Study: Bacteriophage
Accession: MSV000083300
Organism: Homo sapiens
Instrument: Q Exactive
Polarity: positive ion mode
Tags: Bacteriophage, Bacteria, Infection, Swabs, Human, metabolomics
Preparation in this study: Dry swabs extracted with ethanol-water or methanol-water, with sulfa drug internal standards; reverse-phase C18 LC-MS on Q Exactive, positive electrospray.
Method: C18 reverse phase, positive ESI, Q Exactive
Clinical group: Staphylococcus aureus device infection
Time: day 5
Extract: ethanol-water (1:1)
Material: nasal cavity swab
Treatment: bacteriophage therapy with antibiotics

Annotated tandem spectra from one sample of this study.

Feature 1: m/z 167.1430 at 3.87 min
strong (>30%): 167.1430 [C11H19O+ (precursor)] 71.0495 [C4H7O+ (loss of C7H12)] 95.0855 [C7H11+ (loss of C4H8O)] 107.0855 [C8H11+ (loss of C3H8O)] 84.9598 149.1326 [C11H17+ (loss of H2O)] 125.0961 [C8H13O+ (loss of C3H6)] 109.1012 [C8H13+ (loss of C3H6O)] 57.0340 [C3H5O+] 121.1012 [C9H13+ (loss of C2H6O)]
Best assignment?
Ion formula C11H19O+; adduct and structure open. (p = 1.00)

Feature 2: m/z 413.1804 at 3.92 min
strong (>30%): 149.0597 [C9H9O2+]
medium (5-30%): 89.0598 [C4H9O2+] 115.0391 [C5H7O3+] 105.0336 [C7H5O+] 193.0858 [C11H13O3+] 113.0598 [C6H9O2+]
weak (<5%): 203.0910 [C9H15O5+] 247.1170 [C11H19O6+] 59.0497 [C3H7O+]
Best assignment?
C20H29O9+; most likely C20H28O9 as [M+H]+. No structure assigned. Class: Benzene and substituted derivatives. (p = 0.82)

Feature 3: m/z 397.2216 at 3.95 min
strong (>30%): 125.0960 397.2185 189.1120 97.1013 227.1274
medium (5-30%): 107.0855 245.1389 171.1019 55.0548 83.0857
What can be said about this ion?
Unassigned.

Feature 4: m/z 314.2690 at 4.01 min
strong (>30%): 60.0449 [C2H6NO+] 314.2690 [C18H36NO3+ (precursor)]
medium (5-30%): 296.2587 [C18H34NO2+ (loss of H2O)] 209.0598 142.1592 [C9H20N+] 72.0446 [C3H6NO+] 278.2480 [C18H32NO+ (loss of 2 H2O)] 253.0867 95.0856 [C7H11+] 81.0701 [C6H9+]
Best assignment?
Ion formula C18H36NO3+; adduct and structure open. (p = 1.00)

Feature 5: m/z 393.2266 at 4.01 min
strong (>30%): 259.1331 [C16H19O3+]
medium (5-30%): 317.1749 [C19H25O4+ (loss of C3H8O2)] 277.1438 [C16H21O4+] 59.0496 [C3H7O+] 117.0700 [C9H9+] 125.0963 [C8H13O+] 241.1229 109.0650 [C7H9O+] 135.0441 [C8H7O2+] 99.0441 [C5H7O2+]
What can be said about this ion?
Level 4: C22H33O6+.

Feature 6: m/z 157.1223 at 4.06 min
strong (>30%): 99.0441 [C5H7O2+ (loss of C4H10)] 69.0702 [C5H9+ (loss of C4H8O2)] 83.0493 [C5H7O+ (loss of C4H10O)] 139.1117 [C9H15O+ (loss of H2O)] 55.0548 [C4H7+] 93.0699 [C7H9+ (loss of C2H8O2)] 97.1012 [C7H13+ (loss of C2H4O2)] 157.1220 [C9H17O2+ (precursor)] 97.0648 [C6H9O+ (loss of C3H8O)]
medium (5-30%): 95.0855 [C7H11+ (loss of C2H6O2)]
What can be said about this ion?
C9H17O2+; most likely C9H16O2 as [M+H]+. No structure assigned. Class: Lactones. (p = 0.90).
Chance of each structure for C9H16O2 [M+H]+: Delta-nonalactone, CCCCC1CCCC(=O)O1: 28%; -Nonanolactone, CCCCCC1CCC(=O)O1: 14%; 3-Methyl-4-octanolide, CCCCC1OC(=O)CC1C: 5%; 4-Hydroxynonenal, CCCCCC(O)C=CC=O: 3%; not listed: 50%

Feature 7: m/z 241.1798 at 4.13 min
strong (>30%): 125.0961 [C8H13O+] 107.0855 [C8H11+] 71.0859 [C5H11+] 99.0805 [C6H11O+]
medium (5-30%): 143.1064 [C8H15O2+ (loss of C6H10O)] 83.0495 [C5H7O+] 121.1018 [C9H13+]
weak (<5%): 81.0701 [C6H9+] 79.0548 [C6H7+] 185.1329
Which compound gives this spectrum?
C14H25O3+; most likely C14H24O3 as [M+H]+. No structure assigned. (p = 0.79)

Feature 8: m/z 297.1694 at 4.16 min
strong (>30%): 133.0649 [C9H9O+]
medium (5-30%): 95.0855 [C7H11+] 163.0753 [C10H11O2+] 81.0701 [C6H9+] 107.0856 [C8H11+] 261.1842 93.0701 [C7H9+] 57.0705 [C4H9+] 121.1018 [C9H13+] 155.1066 [C9H15O2+]
Best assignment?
Ion formula C16H25O5+; adduct and structure open. (p = 0.92)

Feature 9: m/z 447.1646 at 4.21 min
strong (>30%): 149.0598 [C9H9O2+] 149.0234 [C8H5O3+]
medium (5-30%): 89.0597 [C4H9O2+] 105.0336 [C7H5O+] 193.0859 [C11H13O3+]
What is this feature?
Ion formula probably C23H27O9+. Class: Benzene and substituted derivatives. (p = 0.90)

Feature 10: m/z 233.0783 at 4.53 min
strong (>30%): 233.0786 [C11H14NaO4+ (precursor)]
medium (5-30%): 121.1012 [C9H13+] 135.1168 95.0857 [C7H11+] 93.0699 [C7H9+] 81.0699 [C6H9+] 107.0855 [C8H11+] 67.0546 [C5H7+] 215.1794 149.1326
Identity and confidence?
C11H14NaO4+; most likely C11H14O4 as [M+Na]+. No structure assigned. (p = 0.92)

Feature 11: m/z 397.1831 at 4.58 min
strong (>30%): 397.1819 [C18H30NaO8+ (precursor)] 139.0754 [C8H11O2+] 199.0965 [C10H15O4+]
medium (5-30%): 157.0862 [C8H13O3+] 95.0856 [C7H11+] 337.1625 [C16H26NaO6+ (loss of C2H4O2)] 67.0545 [C5H7+] 125.0964 [C8H13O+] 97.1012 [C7H13+] 189.1124 [C9H17O4+]
Annotation?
Ion formula C18H30NaO8+; adduct and structure open. (p = 0.96)

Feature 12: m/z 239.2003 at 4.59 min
strong (>30%): 71.0858 [C5H11+] 99.0804 [C6H11O+]
medium (5-30%): 89.0598 105.0339 163.0756 95.0856 [C7H11+] 81.0700 [C6H9+] 133.0861 151.1481 [C11H19+ (loss of C4H8O2)] 71.0495 [C4H7O+]
Which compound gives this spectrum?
Ion formula C15H27O2+; adduct and structure open. (p = 1.00)

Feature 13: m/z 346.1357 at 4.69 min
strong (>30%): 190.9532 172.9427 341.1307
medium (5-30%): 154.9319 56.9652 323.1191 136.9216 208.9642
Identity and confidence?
Not annotated.

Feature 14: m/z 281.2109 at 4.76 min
strong (>30%): 281.2110 [C17H29O3+ (precursor)] 263.2005 [C17H27O2+ (loss of H2O)] 151.1117 [C10H15O+] 71.0858 [C5H11+]
medium (5-30%): 99.0804 [C6H11O+] 67.0546 [C5H7+] 137.0961 [C9H13O+] 93.0699 [C7H9+] 95.0855 [C7H11+] 81.0700 [C6H9+]
What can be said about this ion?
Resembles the [M+H-H2O]+ spectrum of FA 18:3;O2 (m/z 293.2111); the precursor differs by -C. That gives C17H29O3+. Treat the relationship as a lead only.

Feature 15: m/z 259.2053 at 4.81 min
strong (>30%): 259.2057 [C18H27O+ (precursor)] 241.1951 [C18H25+ (loss of H2O)] 161.1325 [C12H17+ (loss of C6H10O)] 105.0700 [C8H9+]
medium (5-30%): 147.1170 [C11H15+] 143.0854 [C11H11+] 145.1012 [C11H13+] 173.1325 [C13H17+ (loss of C5H10O)] 185.1324 [C14H17+ (loss of C4H10O)] 171.1170 [C13H15+ (loss of C5H12O)]
Best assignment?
Ion formula C18H27O+; adduct and structure open. Class: Fatty Acyls. (p = 1.00)

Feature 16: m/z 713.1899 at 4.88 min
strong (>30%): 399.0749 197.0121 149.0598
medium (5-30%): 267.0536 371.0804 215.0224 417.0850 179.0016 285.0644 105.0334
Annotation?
Unassigned.

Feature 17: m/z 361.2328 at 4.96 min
strong (>30%): 361.2345 [C17H33N2O6+ (precursor)] 106.0498 [C3H8NO3+]
medium (5-30%): 125.0964 [C8H13O+] 60.0449 [C2H6NO+] 69.0702 [C5H9+] 121.1010 [C9H13+] 109.1012 [C8H13+] 95.0855 [C7H11+] 149.1327 [C11H17+] 107.0857 [C8H11+]
Which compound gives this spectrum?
Formula only (level 4): C17H32N2O6, [M+H]+.

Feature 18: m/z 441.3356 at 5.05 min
strong (>30%): 441.3363 [C29H45O3+ (precursor)] 423.3266 [C29H43O2+ (loss of H2O)]
medium (5-30%): 381.1904 267.1205 95.0854 [C7H11+] 195.1740 [C13H23O+] 151.0394 [C8H7O3+] 121.1015 [C9H13+] 141.0543 [C7H9O3+] 89.0598
Which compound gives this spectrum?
Ion formula C29H45O3+; adduct and structure open. (p = 0.93)

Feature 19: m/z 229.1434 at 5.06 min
strong (>30%): 99.0076 [C4H3O3+] 117.0181 [C4H5O4+] 57.0703 [C4H9+]
Which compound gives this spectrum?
C12H21O4+; most likely C12H20O4 as [M+H]+. No structure assigned. Class: Fatty Acyls. (p = 0.99).
Chance of each structure for C12H20O4 [M+H]+: bis(2-methylpropyl) (E)-but-2-enedioate, CC(C)COC(=O)C=CC(=O)OCC(C)C: 30%; Dibutyl maleate, CCCCOC(=O)C=CC(=O)OCCCC: 29%; bis(2-methylpropyl) 2-methylidenepropanedioate, C=C(C(=O)OCC(C)C)C(=O)OCC(C)C: 5%; not listed: 36%

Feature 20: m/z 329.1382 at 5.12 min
strong (>30%): 163.0754 [C10H11O2+] 149.0598 [C9H9O2+] 119.0491 [C8H7O+] 268.2630
medium (5-30%): 105.0336 [C7H5O+] 135.1167 [C10H15+] 95.0860 [C7H11+] 159.1178 [C12H15+] 133.1010 [C10H13+] 81.0699 [C6H9+]
Annotation?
Ion formula C19H21O5+; adduct and structure open. Class: Benzene and substituted derivatives. (p = 1.00)

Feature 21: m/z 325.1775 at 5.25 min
strong (>30%): 156.9898 [C2H6O6P+] 213.0524 [C6H14O6P+] 138.9791 [C2H4O5P+]
medium (5-30%): 98.9842 [H4O4P+]
Identity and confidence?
C14H30O6P+; most likely C14H29O6P as [M+H]+. No structure assigned. Class: Organic phosphonic acids and derivatives. (p = 0.90)

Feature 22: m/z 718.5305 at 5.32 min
strong (>30%): 89.0598 [C4H9O2+] 133.0861 [C6H13O3+] 57.0704 [C4H9+] 85.1013 [C6H13+] 71.0859 [C5H11+]
medium (5-30%): 177.1118 [C8H17O4+] 371.1635 117.0913 [C6H13O2+] 101.0598 [C5H9O2+] 87.0438 [C4H7O2+]
Annotation?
C35H76NO13+; most likely C35H72O13 as [M+NH4]+. No structure assigned. Class: Organooxygen compounds. (p = 0.97).
Chance of each structure for C35H72O13 [M+NH4]+: CCCCCCCCCCCOCCOCCOCCOCCOCCOCCOCCOCCOCCOCCOCCOCCO: 48%; not listed: 52%

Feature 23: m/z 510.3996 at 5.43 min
strong (>30%): 89.0598 [C4H9O2+] 133.0860 [C6H13O3+] 111.1169 [C8H15+] 97.1012 [C7H13+]
medium (5-30%): 71.0858 [C5H11+] 87.0442 [C4H7O2+] 177.1124 [C8H17O4+] 85.1013 [C6H13+] 57.0704 [C4H9+] 327.2019 [C14H31O8+]
Best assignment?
C26H56NO8+; most likely C26H52O8 as [M+NH4]+. No structure assigned. Class: Organooxygen compounds. (p = 0.98).
Chance of each structure for C26H52O8 [M+NH4]+: CCCCCCCCC=CCCOCCOCCOCCOCCOCCOCCOCCO (in silico): 12%; 2-decyl-1,4,7,10,13,16,19,22-octaoxacyclotetracosane, CCCCCCCCCCC1COCCOCCOCCOCCOCCOCCOCCO1: 5%; not listed: 83%

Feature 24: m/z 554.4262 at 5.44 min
strong (>30%): 89.0598 [C4H9O2+] 133.0860 [C6H13O3+] 111.1168 [C8H15+] 87.0441 [C4H7O2+]
medium (5-30%): 97.1012 [C7H13+] 71.0859 [C5H11+] 177.1124 [C8H17O4+] 57.0704 [C4H9+] 85.1013 [C6H13+] 83.0857 [C6H11+]
What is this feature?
C28H60NO9+; most likely C28H56O9 as [M+NH4]+. No structure assigned. Class: Organooxygen compounds. (p = 0.94).
Chance of each structure for C28H56O9 [M+NH4]+: CCCCCCC=CCCCCOCCOCCOCCOCCOCCOCCOCCOCCO: 27%; OCCOCCOCCOCCOCCOCCOCCOCCOC1CCCCCCCCCCC1 (in silico): 9%; not listed: 64%

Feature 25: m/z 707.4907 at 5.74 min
strong (>30%): 707.4917 [C35H72NaO12+ (precursor)]
medium (5-30%): 89.0598 [C4H9O2+] 133.0859 [C6H13O3+] 87.0442 [C4H7O2+]
weak (<5%): 121.0649 [C8H9O+] 57.0704 [C4H9+] 85.1013 [C6H13+] 177.1121 [C8H17O4+] 71.0859 [C5H11+] 305.2486 [C20H33O2+]
What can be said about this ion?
C35H72NaO12+; most likely C35H72O12 as [M+Na]+. No structure assigned. Class: Organooxygen compounds. Another ion of the same compound would help confirm this. (p = 0.91)

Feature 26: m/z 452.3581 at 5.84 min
strong (>30%): 89.0598 [C4H9O2+] 103.0391 [C4H7O3+] 57.0704 [C4H9+] 71.0859 [C5H11+] 133.0859 [C6H13O3+] 85.1013 [C6H13+] 103.0755 [C5H11O2+] 239.1490 [C10H23O6+]
medium (5-30%): 421.3521 207.1231 [C9H19O5+]
What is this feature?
C23H50NO7+; most likely C23H46O7 as [M+NH4]+. No structure assigned. Class: Carboxylic acids and derivatives. (p = 0.97).
Chance of each structure for C23H46O7 [M+NH4]+: CCCCCCCCCCCCCOCCOCCOCCOCCOCC(=O)O: 30%; CCCCCCCCCCCCCOC(=O)COCCOCCOCCOCCO: 18%; not listed: 52%

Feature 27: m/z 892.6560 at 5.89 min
strong (>30%): 89.0597 [C4H9O2+] 133.0859 [C6H13O3+] 71.0858 [C5H11+] 57.0704 [C4H9+]
medium (5-30%): 85.1012 [C6H13+] 87.0441 [C4H7O2+] 177.1126 [C8H17O4+] 117.0908 [C6H13O2+] 73.0650 [C4H9O+] 131.0702 [C6H11O3+]
Annotation?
C44H94NO16+; most likely C44H90O16 as [M+NH4]+. No structure assigned. Class: Organooxygen compounds. (p = 0.92).
Chance of each structure for C44H90O16 [M+NH4]+: CCCCCCCCCCCCCCOCCOCCOCCOCCOCCOCCOCCOCCOCCOCCOCCOCCOCCOCCOCCO: 30%; not listed: 70%

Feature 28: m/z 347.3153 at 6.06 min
strong (>30%): 71.0858 [C5H11+] 57.0704 [C4H9+] 89.0598 85.1013 [C6H13+] 151.0965 [C6H15O4+]
medium (5-30%): 133.0859 107.0703 [C4H11O3+] 99.1168 [C7H15+]
What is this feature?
Ion formula C20H43O4+; adduct and structure open. Class: Organooxygen compounds. (p = 1.00)

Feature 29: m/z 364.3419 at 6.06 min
strong (>30%): 151.0965 [C6H15O4+] 71.0858 [C5H11+] 89.0597 57.0704 [C4H9+] 85.1012 [C6H13+]
medium (5-30%): 347.3159 [C20H43O4+ (loss of NH3)] 133.0859 107.0699 [C4H11O3+] 99.1170 [C7H15+]
weak (<5%): 113.1324 [C8H17+]
What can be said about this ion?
C20H46NO4+; most likely C20H42O4 as [M+NH4]+. No structure assigned. Class: Organooxygen compounds. (p = 0.98).
Chance of each structure for C20H42O4 [M+NH4]+: 2-[2-(2-tetradecoxyethoxy)ethoxy]ethanol, CCCCCCCCCCCCCCOCCOCCOCCO: 44%; not listed: 56%

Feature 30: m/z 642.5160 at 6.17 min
strong (>30%): 89.0598 [C4H9O2+] 133.0859 [C6H13O3+] 71.0858 [C5H11+] 57.0704 [C4H9+] 85.1013 [C6H13+] 73.0287 [C3H5O2+]
medium (5-30%): 177.1123 [C8H17O4+] 87.0442 [C4H7O2+] 117.0910 [C6H13O2+] 99.1170 [C7H15+]
Identity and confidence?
C33H72NO10+; most likely C33H68O10 as [M+NH4]+. No structure assigned. Class: Organooxygen compounds. (p = 0.98).
Chance of each structure for C33H68O10 [M+NH4]+: CCCCCCCCCCCCCCCOCCOCCOCCOCCOCCOCCOCCOCCOCCO: 30%; not listed: 70%

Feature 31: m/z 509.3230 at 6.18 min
strong (>30%): 509.3228 [C30H46NaO5+ (precursor)]
medium (5-30%): 89.0597 57.0704 [C4H9+] 71.0858 [C5H11+] 133.0861 491.3183 85.1013 [C6H13+]
weak (<5%): 267.9267 464.3278 [C29H45NaO3+•] 158.9799
Which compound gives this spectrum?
C30H46NaO5+; most likely C30H46O5 as [M+Na]+. No structure assigned. Another ion of the same compound would help confirm this. (p = 0.90)

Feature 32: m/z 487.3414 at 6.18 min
strong (>30%): 469.3310 [C30H45O4+ (loss of H2O)]
medium (5-30%): 423.3272 [C29H43O2+ (loss of CH2O2 + H2O)] 89.0598 95.0853 [C7H11+]
weak (<5%): 137.1325 [C10H17+] 107.0855 [C8H11+] 57.0703 [C4H9+] 121.1017 [C9H13+] 133.0855 69.0698 [C5H9+]
What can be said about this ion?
Ion formula C30H47O5+; adduct and structure open. (p = 1.00)

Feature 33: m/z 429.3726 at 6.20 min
strong (>30%): 95.0855 [C7H11+] 393.3521 [C29H45+ (loss of 2 H2O)] 225.0758 81.0701 [C6H9+] 411.3638 [C29H47O+ (loss of H2O)] 69.0702 [C5H9+] 71.0495 [C4H7O+] 109.1013 [C8H13+] 71.0858 [C5H11+] 57.0704 [C4H9+]
Which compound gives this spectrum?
Ion formula C29H49O2+; adduct and structure open. (p = 0.97).
Chance of each structure for C29H48O2 [M+H]+: 1alpha-Hydroxyvitamin D5, C=C1C(=CC=C2CCCC3(C)C2CCC3C(C)CCC(CC)C(C)C)CC(O)CC1O: 8%; CCC(CCC(C)C1CCC2C3C(C=O)=C4CC(O)CCC4(C)C3CCC12C)C(C)C: 7%; CCC(CCC(C)C1CCC2C3CCC45OC4C(=O)CCC5(C)C3CCC12C)C(C)C: 4%; CCC(CCC(C)C1CCC2C3CC(=O)C4(O)CC=CCC4(C)C3CCC12C)C(C)C: 4%; CCC(CCC(C)C1CCC2C3=CC4OC45CC(O)CCC5(C)C3CCC21C)C(C)C: 3%; not listed: 74%

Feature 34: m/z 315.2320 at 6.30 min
strong (>30%): 315.2321 [C21H31O2+ (precursor)] 193.1224 [C12H17O2+]
medium (5-30%): 93.0699 [C7H9+] 81.0701 [C6H9+] 259.1688 [C17H23O2+ (loss of C4H8)] 135.1169 [C10H15+] 62.0605 235.1693 [C15H23O2+ (loss of C6H8)] 109.1014 [C8H13+] 123.1166 [C9H15+]
Which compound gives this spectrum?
C21H31O2+; most likely C21H30O2 as [M+H]+. No structure assigned. (p = 0.93).
Chance of each structure for C21H30O2 [M+H]+: delta9-Tetrahydrocannabinol, CCCCCc1cc(O)c2c(c1)OC(C)(C)C1CCC(C)=CC21: 20%; Cannabidiol, C=C(C)C1CCC(C)=CC1c1c(O)cc(CCCCC)cc1O: 19%; Isotetrahydrocannabinol, C=C(C)C1CCC2(C)CC1c1c(O)cc(CCCCC)cc1O2: 4%; C=C(C)C1CCC=C(C)C1c1c(O)cc(CCCCC)cc1O: 4%; CC=CC1CCC(C)=CC1c1c(O)cc(CCCCC)cc1O: 4%; not listed: 49%

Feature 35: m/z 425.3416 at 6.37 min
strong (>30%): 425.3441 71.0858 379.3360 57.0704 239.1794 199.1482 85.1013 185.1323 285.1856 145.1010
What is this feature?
Unassigned.

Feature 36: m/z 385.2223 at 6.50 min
strong (>30%): 199.0238 [C8H7O6+] 127.0391 [C6H7O3+]
medium (5-30%): 171.0289 [C7H7O5+] 153.0183 [C7H5O4+] 217.0343 [C8H9O7+] 367.3012 81.0336 [C5H5O+] 57.0704 [C4H9+] 109.0284 [C6H5O2+] 125.0231 [C6H5O3+]
Identity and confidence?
C20H33O7+; most likely C20H32O7 as [M+H]+. No structure assigned. (p = 0.90)

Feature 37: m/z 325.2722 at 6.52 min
strong (>30%): 325.2713 [C20H37O3+ (precursor)]
medium (5-30%): 81.0701 [C6H9+] 95.0856 [C7H11+] 279.2327 [C18H31O2+ (loss of C2H6O)] 109.1010 [C8H13+] 71.0859 [C5H11+] 107.0858 [C8H11+] 67.0547 [C5H7+] 99.0805 [C6H11O+] 69.0703 [C5H9+]
Identity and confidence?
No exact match. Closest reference: FA 18:2;O ([M+H]+ 297.2424), shifted by +28.0313 (+C2H4). Ion C20H37O3+, neutral C20H36O3. Most simply C2H4 more (chain two carbons longer, or two methyls), position undetermined. The scaffold is a hypothesis.

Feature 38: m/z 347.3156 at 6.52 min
strong (>30%): 89.0598 57.0704 [C4H9+] 71.0859 [C5H11+] 59.0496 [C3H7O+] 151.0969 [C6H15O4+] 103.0752 [C5H11O2+]
medium (5-30%): 85.1011 [C6H13+] 143.1822 93.0703 [C7H9+]
Best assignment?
Ion formula C20H43O4+; adduct and structure open. Class: Organooxygen compounds. (p = 1.00)
